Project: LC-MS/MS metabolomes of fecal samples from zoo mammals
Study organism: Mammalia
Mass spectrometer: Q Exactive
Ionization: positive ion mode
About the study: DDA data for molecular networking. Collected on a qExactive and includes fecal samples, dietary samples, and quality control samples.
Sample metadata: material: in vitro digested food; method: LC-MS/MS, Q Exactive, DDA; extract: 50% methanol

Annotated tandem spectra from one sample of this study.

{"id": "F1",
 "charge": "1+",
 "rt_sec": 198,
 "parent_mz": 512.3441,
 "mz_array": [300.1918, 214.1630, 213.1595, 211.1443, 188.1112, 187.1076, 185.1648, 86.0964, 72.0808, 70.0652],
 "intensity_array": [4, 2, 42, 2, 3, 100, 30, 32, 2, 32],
 "ann": ["C14H26N3O4+", "", "C11H21N2O2+", "", "", "C8H15N2O3+", "C10H21N2O+", "C5H12N+", "", "C4H8N+"]}
Ion C25H46N5O6+, likely [M+H]+ of C25H45N5O6; structure open. Class: Polypeptides.

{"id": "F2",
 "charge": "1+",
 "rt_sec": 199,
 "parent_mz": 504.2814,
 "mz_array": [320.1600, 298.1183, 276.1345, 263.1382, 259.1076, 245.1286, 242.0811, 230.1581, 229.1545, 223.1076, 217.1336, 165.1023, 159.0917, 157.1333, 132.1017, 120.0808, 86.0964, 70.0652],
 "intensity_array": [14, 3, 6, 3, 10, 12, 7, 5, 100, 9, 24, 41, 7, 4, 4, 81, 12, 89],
 "ann": ["C16H22N3O4+", "", "C14H18N3O3+", "", "C14H15N2O3+", "C14H17N2O2+", "C14H12NO3+", "", "C11H21N2O3+", "C11H15N2O3+", "C13H17N2O+", "C9H13N2O+", "C10H11N2+", "", "", "C8H10N+", "C5H12N+", "C4H8N+"]}
Ion C25H38N5O6+, likely [M+H]+ of C25H37N5O6; structure open.

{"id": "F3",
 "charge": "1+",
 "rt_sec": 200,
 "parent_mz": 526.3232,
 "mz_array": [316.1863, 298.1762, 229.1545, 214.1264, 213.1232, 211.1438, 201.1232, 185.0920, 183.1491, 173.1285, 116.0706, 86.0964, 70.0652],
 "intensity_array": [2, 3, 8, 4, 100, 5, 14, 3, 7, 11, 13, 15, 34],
 "ann": ["", "", "C11H21N2O3+", "", "C10H17N2O3+", "C11H19N2O2+", "C9H17N2O3+", "", "C10H19N2O+", "C8H17N2O2+", "C5H10NO2+", "C5H12N+", "C4H8N+"]}
Ion C25H44N5O7+, likely [M+H]+ of C25H43N5O7; structure open.
Possible structures for C25H43N5O7 [M+H]+ (probability): CCC(C)C(NC(=O)C(CO)NC(=O)C(N)CC(C)C)C(=O)N1CCCC1C(=O)N1CCCC1C(=O)O, p=9%; CC(C)CC(NC(=O)C(NC(=O)C(N)C(C)C)C(C)O)C(=O)N1CCCC1C(=O)N1CCCC1C(=O)O (in silico), p=8%; not listed, p=83%

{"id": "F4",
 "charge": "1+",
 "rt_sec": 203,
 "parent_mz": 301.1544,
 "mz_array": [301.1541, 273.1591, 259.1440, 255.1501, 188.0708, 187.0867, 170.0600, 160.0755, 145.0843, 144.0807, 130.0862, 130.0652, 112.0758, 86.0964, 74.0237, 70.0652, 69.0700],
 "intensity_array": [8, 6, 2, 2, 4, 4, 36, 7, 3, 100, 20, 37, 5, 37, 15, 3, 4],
 "ann": ["C17H21N2O3+ precursor", "C16H21N2O2+ loss of CO", "", "", "C11H10NO2+", "", "C11H8NO+", "C10H10NO+", "", "C10H10N+", "C6H12NO2+", "C9H8N+", "C6H10NO+", "C5H12N+", "C2H4NO2+", "", "C5H9+"]}
Ion formula C17H21N2O3+; adduct and structure open.

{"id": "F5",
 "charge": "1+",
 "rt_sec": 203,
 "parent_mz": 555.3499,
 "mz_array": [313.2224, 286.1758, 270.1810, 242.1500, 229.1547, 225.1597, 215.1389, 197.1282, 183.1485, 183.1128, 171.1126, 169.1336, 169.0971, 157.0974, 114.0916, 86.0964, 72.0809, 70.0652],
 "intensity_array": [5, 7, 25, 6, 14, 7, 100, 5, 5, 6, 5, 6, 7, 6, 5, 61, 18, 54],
 "ann": ["C15H29N4O3+", "C13H24N3O4+", "C13H24N3O3+", "C11H20N3O3+", "C11H21N2O3+", "C12H21N2O2+", "C10H19N2O3+", "C10H17N2O2+", "C10H19N2O+", "C9H15N2O2+", "C8H15N2O2+", "C9H17N2O+", "C8H13N2O2+", "C7H13N2O2+", "C6H12NO+", "C5H12N+", "C4H10N+", "C4H8N+"]}
Ion C26H47N6O7+, likely [M+H]+ of C26H46N6O7; structure open. Class: Polypeptides.
